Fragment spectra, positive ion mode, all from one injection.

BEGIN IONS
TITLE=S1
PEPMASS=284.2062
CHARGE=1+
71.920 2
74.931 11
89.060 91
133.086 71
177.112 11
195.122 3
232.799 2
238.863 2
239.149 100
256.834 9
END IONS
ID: Ion C12H30NO6+, likely [M+NH4]+ of C12H26O6; structure open. Likely class: Organooxygen compounds. tR 1.0 min.
Peak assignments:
89.060 C4H9O2+ (C8H21NO4 lost)
133.086 C6H13O3+ (C6H17NO3 lost)
239.149 C10H23O6+ (C2H7N lost)
Ranked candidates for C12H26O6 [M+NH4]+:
3,6,9,12,15-Pentaoxaheptadecan-1-ol, CCOCCOCCOCCOCCOCCO: 54%
other: 46%

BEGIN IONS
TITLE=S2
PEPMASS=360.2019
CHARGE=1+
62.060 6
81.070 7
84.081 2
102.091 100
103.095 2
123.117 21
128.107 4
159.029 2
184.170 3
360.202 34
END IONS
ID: Ion formula C17H30NO7+; adduct and structure open. tR 1.3 min.
Peak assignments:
62.060 C2H8NO+
81.070 C6H9+
102.091 C5H12NO+
123.117 C9H15+
128.107 C7H14NO+
360.202 C17H30NO7+ (precursor)

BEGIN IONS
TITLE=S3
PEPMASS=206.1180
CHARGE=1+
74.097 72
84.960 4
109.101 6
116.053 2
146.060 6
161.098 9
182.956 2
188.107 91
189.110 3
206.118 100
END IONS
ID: Tentative composition C12H16NO2+. tR 1.4 min.
Peak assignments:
74.097 C4H12N+ (C8H4O2 lost)
109.101 C8H13+ (C4H3NO2 lost)
146.060 C9H8NO+ (C3H8O lost)
188.107 C12H14NO+ (H2O lost)
206.118 C12H16NO2+ (precursor)

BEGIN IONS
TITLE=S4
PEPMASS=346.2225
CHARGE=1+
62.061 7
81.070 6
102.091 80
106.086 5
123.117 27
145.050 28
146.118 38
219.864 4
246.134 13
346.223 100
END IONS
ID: Ion C17H32NO6+, likely [M+H]+ of C17H31NO6; structure open. tR 1.4 min.
Peak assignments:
62.061 C2H8NO+
81.070 C6H9+
102.091 C5H12NO+
106.086 C4H12NO2+
123.117 C9H15+
145.050 C6H9O4+
146.118 C7H16NO2+
246.134 C11H20NO5+ (C6H12O lost)
346.223 C17H32NO6+ (precursor)
Ranked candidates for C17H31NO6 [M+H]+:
CC1(C)CC(O)CC(C)(C)N1CCOCCOC(=O)CCC(=O)O (in silico): 15%
other: 85%

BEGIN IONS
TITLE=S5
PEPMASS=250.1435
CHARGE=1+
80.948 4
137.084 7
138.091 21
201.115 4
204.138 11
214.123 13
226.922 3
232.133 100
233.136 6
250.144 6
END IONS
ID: Ion formula C14H20NO3+; adduct and structure open. tR 1.5 min.
Peak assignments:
138.091 C8H12NO+ (C6H8O2 lost)
204.138 C13H18NO+ (CH2O2 lost)
214.123 C14H16NO+ (2 H2O lost)
232.133 C14H18NO2+ (H2O lost)
250.144 C14H20NO3+ (precursor)

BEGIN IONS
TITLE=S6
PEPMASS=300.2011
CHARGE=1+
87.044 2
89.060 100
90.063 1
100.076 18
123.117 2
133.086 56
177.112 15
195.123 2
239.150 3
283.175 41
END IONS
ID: Best structure, with high confidence: Hexaethylene glycol, OCCOCCOCCOCCOCCOCCO (C12H26O7, [M+NH4]+). Likely class: Organooxygen compounds. tR 1.5 min.
Peak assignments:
89.060 C4H9O2+ from *CCOCCO
133.086 C6H13O3+ from *CCOCCOCCO
283.175 C12H27O7+ (NH3 lost)
Ranked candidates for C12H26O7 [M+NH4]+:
Hexaethylene glycol, OCCOCCOCCOCCOCCOCCO: 94%
other: 6%

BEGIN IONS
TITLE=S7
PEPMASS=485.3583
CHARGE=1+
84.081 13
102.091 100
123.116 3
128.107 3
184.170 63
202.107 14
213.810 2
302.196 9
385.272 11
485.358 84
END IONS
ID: Ion C26H49N2O6+, likely [M+H]+ of C26H48N2O6; structure open. Likely class: Piperidines. tR 1.5 min.
Peak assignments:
84.081 C5H10N+
102.091 C5H12NO+
184.170 C11H22NO+
202.107 C9H16NO4+
302.196 C15H28NO5+ (C11H21NO lost)
385.272 C20H37N2O5+ (C6H12O lost)
485.358 C26H49N2O6+ (precursor)
Ranked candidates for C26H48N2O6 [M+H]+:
CC1(C)CC(OC(=O)CCC(=O)OC2CC(C)(C)N(CCO)C(C)(C)C2)CC(C)(C)N1CCO: 49%
CCON1C(C)(C)CC(OC(=O)CCC(=O)OC2CC(C)(C)N(OCC)C(C)(C)C2)CC1(C)C: 5%
other: 46%

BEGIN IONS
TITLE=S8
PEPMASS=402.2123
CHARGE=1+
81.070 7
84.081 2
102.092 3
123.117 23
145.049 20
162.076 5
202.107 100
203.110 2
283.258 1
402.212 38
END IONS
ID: Ion C19H32NO8+, likely [M+H]+ of C19H31NO8; structure open. Likely class: Carboxylic acids and derivatives. tR 1.5 min.
Peak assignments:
81.070 C6H9+
123.117 C9H15+
145.049 C6H9O4+
162.076 C6H12NO4+
202.107 C9H16NO4+
402.212 C19H32NO8+ (precursor)
Ranked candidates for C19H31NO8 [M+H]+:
CC1(C)CC(OC(=O)CCC(=O)O)CC(C)(C)N1CCOC(=O)CCC(=O)O (in silico): 22%
other: 78%

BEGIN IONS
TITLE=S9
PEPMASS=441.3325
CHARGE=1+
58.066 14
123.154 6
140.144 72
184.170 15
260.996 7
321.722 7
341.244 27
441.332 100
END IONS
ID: Ion C24H45N2O5+, likely [M+H]+ of C24H44N2O5; structure open. tR 1.5 min.
Peak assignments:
58.066 C3H8N+
140.144 C9H18N+
184.170 C11H22NO+
341.244 C18H33N2O4+ (C6H12O lost)
441.332 C24H45N2O5+ (precursor)

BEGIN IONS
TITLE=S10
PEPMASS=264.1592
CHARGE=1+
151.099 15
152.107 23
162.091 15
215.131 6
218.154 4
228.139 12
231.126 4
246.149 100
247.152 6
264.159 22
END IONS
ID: Ion C15H22NO3+, likely [M+H]+ of C15H21NO3; structure open. tR 1.6 min.
Peak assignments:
151.099 C9H13NO+•
152.107 C9H14NO+ (C6H8O2 lost)
162.091 C10H12NO+ (C5H10O2 lost)
218.154 C14H20NO+ (CH2O2 lost)
228.139 C15H18NO+ (2 H2O lost)
246.149 C15H20NO2+ (H2O lost)
264.159 C15H22NO3+ (precursor)
Ranked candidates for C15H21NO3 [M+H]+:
COc1c(C)cnc(CC(=O)C2(O)CCCC2)c1C: 35%
other: 65%

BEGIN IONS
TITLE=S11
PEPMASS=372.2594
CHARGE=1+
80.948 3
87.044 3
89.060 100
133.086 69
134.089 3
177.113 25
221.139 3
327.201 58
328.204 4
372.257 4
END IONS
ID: Ion C16H38NO8+, likely [M+NH4]+ of C16H34O8; structure open. tR 1.7 min.
Peak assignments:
89.060 C4H9O2+
133.086 C6H13O3+
177.113 C8H17O4+ (C8H21NO4 lost)
327.201 C14H31O8+ (C2H7N lost)
372.257 C16H38NO8+ (precursor)
Ranked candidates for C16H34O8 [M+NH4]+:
CCOCCOCCOCCOCCOCCOCCOCCO: 20%
other: 80%

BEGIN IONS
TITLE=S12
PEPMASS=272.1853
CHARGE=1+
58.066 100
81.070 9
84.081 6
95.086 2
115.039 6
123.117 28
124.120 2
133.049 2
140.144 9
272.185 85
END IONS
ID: Ion C14H26NO4+, likely [M+H]+ of C14H25NO4; structure open. Likely class: Fatty Acyls. tR 1.7 min.
Peak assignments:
58.066 C3H8N+
81.070 C6H9+ (C8H17NO4 lost)
84.081 C5H10N+ (C9H16O4 lost)
115.039 C5H7O3+ (C9H19NO lost)
123.117 C9H15+ (C5H11NO4 lost)
140.144 C9H18N+ (C5H8O4 lost)
272.185 C14H26NO4+ (precursor)
Ranked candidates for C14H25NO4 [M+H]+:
COC(=O)CCC(=O)OC1CC(C)(C)NC(C)(C)C1: 25%
CC1(C)CC(OC(=O)CCCC(=O)O)CC(C)(C)N1: 23%
CC(CC(=O)OC1CC(C)(C)NC(C)(C)C1)C(=O)O: 4%
other: 48%

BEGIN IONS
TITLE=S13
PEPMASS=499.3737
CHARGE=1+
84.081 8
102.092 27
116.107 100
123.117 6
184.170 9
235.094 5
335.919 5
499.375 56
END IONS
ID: Ion C27H51N2O6+, likely [M+H]+ of C27H50N2O6; structure open. tR 1.8 min.
Peak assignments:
84.081 C5H10N+
102.092 C5H12NO+
116.107 C6H14NO+
123.117 C9H15+
184.170 C11H22NO+
235.094 C8H15N2O6+
499.375 C27H51N2O6+ (precursor)

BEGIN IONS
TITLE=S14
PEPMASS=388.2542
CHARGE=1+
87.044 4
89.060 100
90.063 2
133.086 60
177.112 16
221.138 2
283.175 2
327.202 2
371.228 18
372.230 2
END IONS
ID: Best structure, with high confidence: Octaethylene glycol, OCCOCCOCCOCCOCCOCCOCCOCCO (C16H34O9, [M+NH4]+). Likely class: Organooxygen compounds. tR 1.8 min.
Peak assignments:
89.060 C4H9O2+ from *CCOCCO
133.086 C6H13O3+ from *CCOCCOCCO
177.112 C8H17O4+ from *CCOCCOCCOCCO
371.228 C16H35O9+ (NH3 lost)
Ranked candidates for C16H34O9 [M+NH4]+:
Octaethylene glycol, OCCOCCOCCOCCOCCOCCOCCOCCO: 90%
other: 10%

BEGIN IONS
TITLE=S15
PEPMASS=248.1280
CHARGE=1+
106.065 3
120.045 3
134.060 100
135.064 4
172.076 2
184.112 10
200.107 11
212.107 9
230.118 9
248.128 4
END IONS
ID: Ion C14H18NO3+, likely [M+H]+ of C14H17NO3; structure open. tR 1.9 min.
Peak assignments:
134.060 C8H8NO+ (C6H10O2 lost)
184.112 C13H14N+ (CH2O2 + H2O lost)
200.107 C13H14NO+ (CH4O2 lost)
212.107 C14H14NO+ (2 H2O lost)
230.118 C14H16NO2+ (H2O lost)
248.128 C14H18NO3+ (precursor)
Ranked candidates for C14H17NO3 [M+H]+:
CN1c2ccccc2C(=O)C2C(O)CC(O)CC21: 30%
Cc1ccc2c(c1)C(=O)C1(O)CCCCC1(O)N2: 8%
5,5-dimethyl-3-[2-(methylamino)benzoyl]oxolan-2-one, CNc1ccccc1C(=O)C1CC(C)(C)OC1=O: 4%
other: 58%

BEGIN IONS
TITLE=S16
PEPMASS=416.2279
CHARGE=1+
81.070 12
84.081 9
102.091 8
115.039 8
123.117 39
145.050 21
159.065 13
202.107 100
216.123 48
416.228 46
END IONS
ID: Ion C20H34NO8+, likely [M+H]+ of C20H33NO8; structure open. tR 1.9 min.
Peak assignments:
81.070 C6H9+
84.081 C5H10N+
102.091 C5H12NO+
115.039 C5H7O3+
123.117 C9H15+
145.050 C6H9O4+
159.065 C7H11O4+
202.107 C9H16NO4+
216.123 C10H18NO4+
416.228 C20H34NO8+ (precursor)

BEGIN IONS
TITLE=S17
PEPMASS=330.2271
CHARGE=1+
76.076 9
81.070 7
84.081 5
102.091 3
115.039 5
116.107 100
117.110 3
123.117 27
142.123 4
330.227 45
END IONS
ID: Ion C17H32NO5+, likely [M+H]+ of C17H31NO5; structure open. Likely class: Fatty Acyls. tR 1.9 min.
Peak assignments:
76.076 C3H10NO+
81.070 C6H9+
84.081 C5H10N+
115.039 C5H7O3+
116.107 C6H14NO+
123.117 C9H15+
330.227 C17H32NO5+ (precursor)
Ranked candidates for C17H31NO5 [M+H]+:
COCCN1C(C)(C)CC(OC(=O)CCCC(=O)O)CC1(C)C (in silico): 9%
COCCN1C(C)(C)CC(OC(=O)CCC(=O)OC)CC1(C)C (in silico): 6%
other: 85%

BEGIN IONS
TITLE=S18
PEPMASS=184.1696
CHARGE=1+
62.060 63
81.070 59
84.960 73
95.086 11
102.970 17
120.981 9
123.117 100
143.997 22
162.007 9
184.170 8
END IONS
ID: Ion formula C11H22NO+; adduct and structure open. tR 2.0 min.
Peak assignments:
62.060 C2H8NO+ (C9H14 lost)
81.070 C6H9+ (C5H13NO lost)
95.086 C7H11+ (C4H11NO lost)
123.117 C9H15+ (C2H7NO lost)
184.170 C11H22NO+ (precursor)

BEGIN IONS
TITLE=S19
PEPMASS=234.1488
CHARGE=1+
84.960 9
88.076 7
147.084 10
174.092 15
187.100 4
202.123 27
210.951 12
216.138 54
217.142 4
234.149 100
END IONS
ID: Ion formula C14H20NO2+; adduct and structure open. tR 2.0 min.
Peak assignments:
88.076 C4H10NO+ (C10H10O lost)
174.092 C11H12NO+ (C3H8O lost)
202.123 C13H16NO+ (CH4O lost)
216.138 C14H18NO+ (H2O lost)
234.149 C14H20NO2+ (precursor)

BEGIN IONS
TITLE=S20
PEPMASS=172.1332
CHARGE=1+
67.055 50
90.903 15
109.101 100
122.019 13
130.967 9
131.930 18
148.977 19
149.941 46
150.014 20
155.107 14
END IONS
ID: Ion C9H18NO2+, likely [M+NH4]+ of C9H14O2; structure open. tR 2.0 min.
Peak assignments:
67.055 C5H7+ (C4H11NO2 lost)
109.101 C8H13+ (CH5NO2 lost)
155.107 C9H15O2+ (NH3 lost)

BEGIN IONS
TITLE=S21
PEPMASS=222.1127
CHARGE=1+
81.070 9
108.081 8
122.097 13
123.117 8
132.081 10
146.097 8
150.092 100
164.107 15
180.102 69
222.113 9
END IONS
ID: Ion C12H16NO3+, likely [M+H]+ of C12H15NO3; structure open. tR 2.0 min.
Peak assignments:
81.070 C6H9+ (C6H7NO3 lost)
108.081 C7H10N+ (C5H6O3 lost)
122.097 C8H12N+ (C4H4O3 lost)
123.117 C9H15+ (C3HNO3 lost)
132.081 C9H10N+ (C3H6O3 lost)
146.097 C10H12N+ (C2H4O3 lost)
150.092 C9H12NO+ (C3H4O2 lost)
164.107 C10H14NO+ (C2H2O2 lost)
180.102 C10H14NO2+ (C2H2O lost)
222.113 C12H16NO3+ (precursor)

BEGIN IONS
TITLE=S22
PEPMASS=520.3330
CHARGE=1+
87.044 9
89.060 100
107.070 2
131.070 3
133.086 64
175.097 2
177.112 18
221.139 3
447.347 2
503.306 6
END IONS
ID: Level 2: undecaethylene glycol | C22H46O12 | [M+NH4]+ | O(CCOCCOCCO)CCOCCOCCOCCOCCOCCOCCOCCO. Class: Organic oxygen compounds > Organooxygen compounds. tR 2.0 min.
Peak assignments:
87.044 C4H7O2+
89.060 C4H9O2+ from *CCOCCO
131.070 C6H11O3+
133.086 C6H13O3+ from *CCOCCOCCO
175.097 C8H15O4+
177.112 C8H17O4+ from *CCOCCOCCOCCO
221.139 C10H21O5+ from *CCOCCOCCOCCOCCO
503.306 C22H47O12+ (NH3 lost)

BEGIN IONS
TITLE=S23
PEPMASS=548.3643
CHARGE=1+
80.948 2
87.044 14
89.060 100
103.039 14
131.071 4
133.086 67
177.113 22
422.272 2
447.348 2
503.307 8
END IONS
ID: Ion C24H54NO12+, likely [M+NH4]+ of C24H50O12; structure open. Likely class: Organooxygen compounds. tR 2.1 min.
Peak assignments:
87.044 C4H7O2+
89.060 C4H9O2+
103.039 C4H7O3+
133.086 C6H13O3+
177.113 C8H17O4+
503.307 C22H47O12+ (C2H7N lost)
Ranked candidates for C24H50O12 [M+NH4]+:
CCOCCOCCOCCOCCOCCOCCOCCOCCOCCOCCOCCO (in silico): 13%
other: 87%

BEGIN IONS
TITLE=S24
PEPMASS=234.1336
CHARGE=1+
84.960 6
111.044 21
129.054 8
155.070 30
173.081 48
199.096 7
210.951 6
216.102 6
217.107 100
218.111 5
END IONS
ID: Ion formula C10H20NO5+; adduct and structure open. tR 2.1 min.
Peak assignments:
111.044 C6H7O2+ (C4H13NO3 lost)
129.054 C6H9O3+ (C4H11NO2 lost)
155.070 C8H11O3+ (C2H9NO2 lost)
173.081 C8H13O4+ (C2H7NO lost)
199.096 C10H15O4+ (H2O + NH3 lost)
217.107 C10H17O5+ (NH3 lost)

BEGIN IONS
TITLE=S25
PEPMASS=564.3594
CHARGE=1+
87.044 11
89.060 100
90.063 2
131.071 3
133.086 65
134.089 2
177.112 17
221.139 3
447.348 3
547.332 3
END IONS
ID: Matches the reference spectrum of dodecaethylene glycol. Formula C24H50O13, ion [M+NH4]+, structure OCCOCCOCCOCCOCCOCCOCCOCCOCCOCCOCCOCCO. tR 2.1 min.
Peak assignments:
87.044 C4H7O2+
89.060 C4H9O2+ from *CCOCCO
131.071 C6H11O3+
133.086 C6H13O3+ from *CCOCCOCCO
177.112 C8H17O4+ from *CCOCCOCCOCCO
221.139 C10H21O5+ from *CCOCCOCCOCCOCCO
547.332 C24H51O13+ (NH3 lost)

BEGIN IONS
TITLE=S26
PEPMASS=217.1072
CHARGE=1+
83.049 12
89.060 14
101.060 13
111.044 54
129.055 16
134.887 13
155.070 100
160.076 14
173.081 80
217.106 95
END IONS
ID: Ion formula C10H17O5+; adduct and structure open. tR 2.1 min.
Peak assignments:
83.049 C5H7O+ (C5H10O4 lost)
89.060 C4H9O2+ (C6H8O3 lost)
101.060 C5H9O2+ (C5H8O3 lost)
111.044 C6H7O2+ (C4H10O3 lost)
129.055 C6H9O3+ (C4H8O2 lost)
155.070 C8H11O3+ (C2H6O2 lost)
173.081 C8H13O4+ (C2H4O lost)
217.106 C10H17O5+ (precursor)

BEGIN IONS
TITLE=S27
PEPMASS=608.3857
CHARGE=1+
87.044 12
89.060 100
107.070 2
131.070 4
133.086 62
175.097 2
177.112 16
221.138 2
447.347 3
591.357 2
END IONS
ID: C26H54O14, [M+NH4]+: HO-PEG13-OH or an isomer (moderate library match). OCCOCCOCCOCCOCCOCCOCCOCCOCCOCCOCCOCCOCCO. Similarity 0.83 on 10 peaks. tR 2.2 min.
Peak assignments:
87.044 C4H7O2+
89.060 C4H9O2+
133.086 C6H13O3+
177.112 C8H17O4+
221.138 C10H21O5+

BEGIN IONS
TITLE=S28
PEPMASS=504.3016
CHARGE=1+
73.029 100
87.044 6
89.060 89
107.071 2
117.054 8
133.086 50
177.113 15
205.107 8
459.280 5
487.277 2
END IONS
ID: Ion C21H46NO12+, likely [M+NH4]+ of C21H42O12; structure open. Likely class: Carboxylic acids and derivatives. tR 2.2 min.
Peak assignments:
73.029 C3H5O2+
87.044 C4H7O2+
89.060 C4H9O2+
117.054 C5H9O3+
133.086 C6H13O3+
177.113 C8H17O4+
205.107 C9H17O5+
459.280 C20H43O11+ (CH3NO lost)

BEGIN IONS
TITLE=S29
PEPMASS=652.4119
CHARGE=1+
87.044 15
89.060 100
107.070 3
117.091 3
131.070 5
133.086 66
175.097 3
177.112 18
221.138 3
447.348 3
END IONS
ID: Level 3: C28H58O15 | [M+NH4]+ | HO-PEG14-OH or isomer | OCCOCCOCCOCCOCCOCCOCCOCCOCCOCCOCCOCCOCCOCCO. tR 2.2 min.
Peak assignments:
87.044 C4H7O2+
89.060 C4H9O2+
117.091 C6H13O2+
131.070 C6H11O3+
133.086 C6H13O3+
175.097 C8H15O4+
177.112 C8H17O4+
221.138 C10H21O5+

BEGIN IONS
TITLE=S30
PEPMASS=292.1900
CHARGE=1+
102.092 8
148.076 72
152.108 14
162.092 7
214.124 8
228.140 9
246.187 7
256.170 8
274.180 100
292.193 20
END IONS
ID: Ion formula C17H26NO3+; adduct and structure open. tR 2.2 min.
Peak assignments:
102.092 C5H12NO+ (C12H14O2 lost)
148.076 C9H10NO+ (C8H16O2 lost)
152.108 C9H14NO+ (C8H12O2 lost)
162.092 C10H12NO+ (C7H14O2 lost)
256.170 C17H22NO+ (2 H2O lost)
274.180 C17H24NO2+ (H2O lost)
292.193 C17H26NO3+ (precursor)

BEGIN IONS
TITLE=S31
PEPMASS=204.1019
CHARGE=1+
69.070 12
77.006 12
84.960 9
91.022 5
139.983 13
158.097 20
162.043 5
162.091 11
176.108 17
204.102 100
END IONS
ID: Ion formula C12H14NO2+; adduct and structure open. tR 2.2 min.
Peak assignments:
69.070 C5H9+ (C7H5NO2 lost)
158.097 C11H12N+ (CH2O2 lost)
162.091 C10H12NO+ (C2H2O lost)
176.108 C11H14NO+ (CO lost)
204.102 C12H14NO2+ (precursor)

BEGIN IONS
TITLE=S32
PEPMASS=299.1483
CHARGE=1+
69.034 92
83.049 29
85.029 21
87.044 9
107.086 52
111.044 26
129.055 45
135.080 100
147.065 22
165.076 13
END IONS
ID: Ion C15H23O6+, likely [M+H]+ of C15H22O6; structure open. tR 2.3 min.
Peak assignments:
69.034 C4H5O+
83.049 C5H7O+
85.029 C4H5O2+
87.044 C4H7O2+
107.086 C8H11+ (C7H12O6 lost)
111.044 C6H7O2+ (C9H16O4 lost)
129.055 C6H9O3+ (C9H14O3 lost)
135.080 C9H11O+ (C6H12O5 lost)
147.065 C6H11O4+ (C9H12O2 lost)
165.076 C6H13O5+ (C9H10O lost)
Ranked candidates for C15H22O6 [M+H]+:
Cc1ccc(C2OCC(O)C(C(O)C(O)CO)O2)cc1C: 14%
Cc1ccc(C2OC(CO)C(O)C(C(O)CO)O2)cc1C: 11%
Cc1ccc(C2OCC(O)C(C(O)C(O)CO)O2)c(C)c1: 5%
other: 70%

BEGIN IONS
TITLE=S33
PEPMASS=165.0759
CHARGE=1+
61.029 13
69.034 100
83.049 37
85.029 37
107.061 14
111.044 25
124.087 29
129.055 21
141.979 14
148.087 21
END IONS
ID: Ion formula C6H13O5+; adduct and structure open. Likely class: Organooxygen compounds. tR 2.3 min.
Peak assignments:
61.029 C2H5O2+ (C4H8O3 lost)
69.034 C4H5O+ (C2H8O4 lost)
83.049 C5H7O+ (CH6O4 lost)
85.029 C4H5O2+ (C2H8O3 lost)
111.044 C6H7O2+ (3 H2O lost)
129.055 C6H9O3+ (2 H2O lost)

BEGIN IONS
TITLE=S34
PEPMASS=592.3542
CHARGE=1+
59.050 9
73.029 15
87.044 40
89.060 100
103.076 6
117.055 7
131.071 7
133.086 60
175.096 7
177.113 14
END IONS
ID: Ion C25H54NO14+, likely [M+NH4]+ of C25H50O14; structure open. Likely class: Carboxylic acids and derivatives. tR 2.3 min.
Peak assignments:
59.050 C3H7O+
73.029 C3H5O2+
87.044 C4H7O2+
89.060 C4H9O2+
103.076 C5H11O2+
117.055 C5H9O3+
131.071 C6H11O3+
133.086 C6H13O3+
175.096 C8H15O4+
177.113 C8H17O4+
Ranked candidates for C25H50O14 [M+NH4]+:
O=COCCOCCOCCOCCOCCOCCOCCOCCOCCOCCOCCOCCO (in silico): 19%
COC(=O)COCCOCCOCCOCCOCCOCCOCCOCCOCCOCCOCCO: 5%
O=C(O)CCOCCOCCOCCOCCOCCOCCOCCOCCOCCOCCOCCO: 4%
other: 72%

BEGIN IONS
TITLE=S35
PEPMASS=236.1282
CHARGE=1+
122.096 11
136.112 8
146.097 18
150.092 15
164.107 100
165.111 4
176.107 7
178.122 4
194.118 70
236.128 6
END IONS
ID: Ion C13H18NO3+, likely [M+H]+ of C13H17NO3; structure open. tR 2.3 min.
Peak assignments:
122.096 C8H12N+ (C5H6O3 lost)
136.112 C9H14N+ (C4H4O3 lost)
146.097 C10H12N+ (C3H6O3 lost)
150.092 C9H12NO+ (C4H6O2 lost)
164.107 C10H14NO+ (C3H4O2 lost)
176.107 C11H14NO+ (C2H4O2 lost)
178.122 C11H16NO+ (C2H2O2 lost)
194.118 C11H16NO2+ (C2H2O lost)
236.128 C13H18NO3+ (precursor)

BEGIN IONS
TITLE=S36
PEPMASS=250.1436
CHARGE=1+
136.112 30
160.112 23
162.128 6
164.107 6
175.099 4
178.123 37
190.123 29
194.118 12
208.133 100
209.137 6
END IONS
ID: Ion formula C14H20NO3+; adduct and structure open. tR 2.4 min.
Peak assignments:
136.112 C9H14N+ (C5H6O3 lost)
160.112 C11H14N+ (C3H6O3 lost)
162.128 C11H16N+ (C3H4O3 lost)
164.107 C10H14NO+ (C4H6O2 lost)
178.123 C11H16NO+ (C3H4O2 lost)
190.123 C12H16NO+ (C2H4O2 lost)
194.118 C11H16NO2+ (C3H4O lost)
208.133 C12H18NO2+ (C2H2O lost)

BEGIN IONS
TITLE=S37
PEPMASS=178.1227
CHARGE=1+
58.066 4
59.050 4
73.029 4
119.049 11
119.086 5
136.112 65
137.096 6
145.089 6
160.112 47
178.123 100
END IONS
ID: Ion formula C11H16NO+; adduct and structure open. tR 2.5 min.
Peak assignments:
58.066 C3H8N+ (C8H8O lost)
59.050 C3H7O+ (C8H9N lost)
119.049 C8H7O+ (C3H9N lost)
119.086 C9H11+ (C2H5NO lost)
136.112 C9H14N+ (C2H2O lost)
137.096 C9H13O+ (C2H3N lost)
160.112 C11H14N+ (H2O lost)
178.123 C11H16NO+ (precursor)

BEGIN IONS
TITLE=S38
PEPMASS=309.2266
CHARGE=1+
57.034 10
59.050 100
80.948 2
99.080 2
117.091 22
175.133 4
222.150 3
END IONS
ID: Ion C15H33O6+, likely [M+H]+ of C15H32O6; structure open. Likely class: Organooxygen compounds. tR 2.5 min.
Peak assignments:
57.034 C3H5O+
59.050 C3H7O+
117.091 C6H13O2+ (C9H20O4 lost)
Ranked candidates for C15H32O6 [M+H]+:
PPG (5), CC(O)COC(C)COC(C)COC(C)COC(C)CO: 28%
CC(O)COCC(C)OC(C)COCC(C)OC(C)CO: 8%
CC(O)COC(C)COCC(C)OCC(C)OCC(C)O: 4%
OCCCOCCCOCCCOCCCOCCCO: 3%
other: 57%

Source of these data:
Source given for the study: environmental samples
Acquired on: Q Exactive
Preparation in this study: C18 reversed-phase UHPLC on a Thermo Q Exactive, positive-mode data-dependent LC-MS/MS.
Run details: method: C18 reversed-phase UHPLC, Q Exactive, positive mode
Data set: EMP 500 Metabolomics
